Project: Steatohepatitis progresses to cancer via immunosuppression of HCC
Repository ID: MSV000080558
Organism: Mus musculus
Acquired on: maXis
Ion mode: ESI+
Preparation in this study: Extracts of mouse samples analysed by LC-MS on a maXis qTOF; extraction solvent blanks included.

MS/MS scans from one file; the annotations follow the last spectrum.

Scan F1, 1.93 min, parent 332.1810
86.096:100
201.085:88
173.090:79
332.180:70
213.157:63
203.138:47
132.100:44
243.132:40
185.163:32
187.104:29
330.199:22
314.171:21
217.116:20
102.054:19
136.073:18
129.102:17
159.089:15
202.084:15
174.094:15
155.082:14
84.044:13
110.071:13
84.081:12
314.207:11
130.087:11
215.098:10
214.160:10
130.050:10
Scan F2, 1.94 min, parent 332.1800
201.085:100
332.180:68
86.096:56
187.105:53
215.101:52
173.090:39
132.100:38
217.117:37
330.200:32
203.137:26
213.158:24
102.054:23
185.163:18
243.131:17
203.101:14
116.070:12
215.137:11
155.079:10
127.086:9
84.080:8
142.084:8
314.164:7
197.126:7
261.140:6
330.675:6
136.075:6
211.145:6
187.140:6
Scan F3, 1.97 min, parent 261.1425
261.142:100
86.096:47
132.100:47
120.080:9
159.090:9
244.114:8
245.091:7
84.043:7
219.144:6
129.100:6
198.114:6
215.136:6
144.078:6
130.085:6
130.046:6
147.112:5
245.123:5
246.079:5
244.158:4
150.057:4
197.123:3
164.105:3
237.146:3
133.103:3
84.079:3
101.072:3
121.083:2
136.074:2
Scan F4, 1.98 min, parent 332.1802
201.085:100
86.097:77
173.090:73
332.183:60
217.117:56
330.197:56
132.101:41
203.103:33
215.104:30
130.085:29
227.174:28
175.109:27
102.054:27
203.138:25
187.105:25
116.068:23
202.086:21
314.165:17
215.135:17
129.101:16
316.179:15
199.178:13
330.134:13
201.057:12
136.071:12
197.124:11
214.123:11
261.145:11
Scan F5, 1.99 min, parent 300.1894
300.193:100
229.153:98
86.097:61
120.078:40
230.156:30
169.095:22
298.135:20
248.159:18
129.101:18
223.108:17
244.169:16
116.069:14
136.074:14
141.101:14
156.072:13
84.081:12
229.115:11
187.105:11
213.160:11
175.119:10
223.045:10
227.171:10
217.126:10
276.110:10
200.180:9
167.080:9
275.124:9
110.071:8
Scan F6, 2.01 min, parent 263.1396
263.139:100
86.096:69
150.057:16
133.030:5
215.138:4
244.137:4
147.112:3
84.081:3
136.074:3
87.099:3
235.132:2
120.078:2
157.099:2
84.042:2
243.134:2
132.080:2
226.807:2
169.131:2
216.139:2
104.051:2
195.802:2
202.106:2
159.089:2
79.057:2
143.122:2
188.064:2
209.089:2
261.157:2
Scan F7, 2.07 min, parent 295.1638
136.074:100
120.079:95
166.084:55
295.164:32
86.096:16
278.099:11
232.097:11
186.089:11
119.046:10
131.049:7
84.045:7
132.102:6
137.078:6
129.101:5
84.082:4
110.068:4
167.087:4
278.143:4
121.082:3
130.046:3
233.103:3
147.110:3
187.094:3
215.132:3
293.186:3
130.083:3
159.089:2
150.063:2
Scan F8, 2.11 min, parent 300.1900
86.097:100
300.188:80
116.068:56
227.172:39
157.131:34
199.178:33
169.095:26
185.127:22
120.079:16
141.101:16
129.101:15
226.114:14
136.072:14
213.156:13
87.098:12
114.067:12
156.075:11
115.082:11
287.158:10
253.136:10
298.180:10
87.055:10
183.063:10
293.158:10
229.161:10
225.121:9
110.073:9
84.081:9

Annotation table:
F1 (332.1810): Ion C14H26N3O6+, likely [M+H]+ of C14H25N3O6; structure open.
Peak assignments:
  332.180: C14H26N3O6+ (precursor)
  314.171: C14H24N3O5+
  243.132: C11H19N2O4+
  217.116: C9H17N2O4+
  213.157: C11H21N2O2+
  203.138: C9H19N2O3+
  202.084: C12H12NO2+
  201.085: C8H13N2O4+
  185.163: C10H21N2O+
  173.090: C7H13N2O3+
  159.089: C10H11N2+
  155.082: C7H11N2O2+
  136.073: C8H10NO+
  132.100: C6H14NO2+
  130.050: C5H8NO3+
  129.102: C6H13N2O+
  110.071: C5H8N3+
  102.054: C4H8NO2+
  86.096: C5H12N+
  84.081: C5H10N+
  84.044: C4H6NO+
F2 (332.1800): Ion C14H26N3O6+, likely [M+H]+ of C14H25N3O6; structure open.
Peak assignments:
  332.180: C14H26N3O6+ (precursor)
  261.140: C11H21N2O5+
  243.131: C11H19N2O4+
  217.117: C9H17N2O4+
  215.137: C10H19N2O3+
  215.101: C9H15N2O4+
  213.158: C11H21N2O2+
  211.145: C11H19N2O2+
  203.137: C9H19N2O3+
  203.101: C8H15N2O4+
  201.085: C8H13N2O4+
  197.126: C10H17N2O2+
  187.105: C8H15N2O3+
  185.163: C10H21N2O+
  173.090: C7H13N2O3+
  155.079: C7H11N2O2+
  142.084: C7H12NO2+
  136.075: C8H10NO+
  132.100: C6H14NO2+
  127.086: C6H11N2O+
  116.070: C5H10NO2+
  102.054: C4H8NO2+
  86.096: C5H12N+
  84.080: C5H10N+
F3 (261.1425): Composition C11H21N2O5+; not identified further.
Peak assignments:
  261.142: C11H21N2O5+ (precursor)
  244.114: C11H18NO5+
  215.136: C10H19N2O3+
  164.105: C10H14NO+
  159.090: C10H11N2+
  147.112: C6H15N2O2+
  144.078: C10H10N+
  136.074: C8H10NO+
  132.100: C6H14NO2+
  130.085: C6H12NO2+
  129.100: C6H13N2O+
  120.080: C8H10N+
  101.072: C4H9N2O+
  86.096: C5H12N+
  84.079: C5H10N+
  84.043: C4H6NO+
F4 (332.1802): Ion C14H26N3O6+, likely [M+H]+ of C14H25N3O6; structure open.
Peak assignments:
  332.183: C14H26N3O6+ (precursor)
  261.145: C11H21N2O5+
  227.174: C12H23N2O2+
  217.117: C9H17N2O4+
  203.138: C9H19N2O3+
  203.103: C8H15N2O4+
  201.085: C8H13N2O4+
  199.178: C11H23N2O+
  187.105: C8H15N2O3+
  173.090: C7H13N2O3+
  136.071: C3H10N3O3+
  132.101: C6H14NO2+
  130.085: C6H12NO2+
  129.101: C6H13N2O+
  116.068: C5H10NO2+
  102.054: C4H8NO2+
  86.097: C5H12N+
F5 (300.1894): Ion C14H26N3O4+, likely [M+H]+ of C14H25N3O4; structure open.
Peak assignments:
  300.193: C14H26N3O4+ (precursor)
  248.159: C10H22N3O4+
  229.153: C11H21N2O3+
  229.115: C10H17N2O4+
  223.108: C11H15N2O3+
  213.160: C11H21N2O2+
  187.105: C8H15N2O3+
  169.095: C8H13N2O2+
  167.080: C8H11N2O2+
  141.101: C7H13N2O+
  136.074: C8H10NO+
  129.101: C6H13N2O+
  120.078: C8H10N+
  116.069: C5H10NO2+
  110.071: C5H8N3+
  86.097: C5H12N+
  84.081: C5H10N+
Candidates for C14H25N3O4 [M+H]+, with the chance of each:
  Ala-Pro-Ile, CCC(C)C(NC(=O)C1CCCN1C(=O)C(C)N)C(=O)O 0.14
  Ala-Pro-Leu, CC(C)CC(NC(=O)C1CCCN1C(=O)C(C)N)C(=O)O 0.07
  none of these 0.79
F6 (263.1396): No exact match. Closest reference: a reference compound, CSCCC(NC(=O)C(N)C(C)C)C(=O)O ([M+H]+ 249.1267), shifted by +14.0157 (+CH2). That gives C11H22N2O3S ([M+H]+). Treat the relationship as a lead only.
Peak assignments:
  263.139: C11H23N2O3S+ (precursor)
  215.138: C10H19N2O3+
  169.131: C9H17N2O+
  150.057: C5H12NO2S+
  133.030: C5H9O2S+
  104.051: C4H10NS+
  86.096: C5H12N+
  84.081: C5H10N+
  84.042: C4H6NO+
F7 (295.1638): Level 3: C15H22N2O4 | [M+H]+ | H-Tyr-Leu-OH or isomer | CC(C)CC(NC(=O)C(N)Cc1ccc(O)cc1)C(=O)O.
Peak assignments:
  295.164: C15H23N2O4+ (precursor)
  166.084: C9H12NO2+
  136.074: C8H10NO+
  132.102: C6H14NO2+
  129.101: C6H13N2O+
  120.079: C8H10N+
  86.096: C5H12N+
  84.082: C5H10N+
  84.045: C4H6NO+
F8 (300.1900): Ion C14H26N3O4+, likely [M+H]+ of C14H25N3O4; structure open.
Peak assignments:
  300.188: C14H26N3O4+ (precursor)
  227.172: C12H23N2O2+
  225.121: C11H17N2O3+
  213.156: C11H21N2O2+
  199.178: C11H23N2O+
  185.127: C9H17N2O2+
  183.063: C9H11O4+
  169.095: C8H13N2O2+
  157.131: C8H17N2O+
  156.075: C6H10N3O2+
  141.101: C7H13N2O+
  136.072: C3H10N3O3+
  129.101: C6H13N2O+
  120.079: C8H10N+
  116.068: C5H10NO2+
  87.055: C3H7N2O+
  86.097: C5H12N+
  84.081: C5H10N+
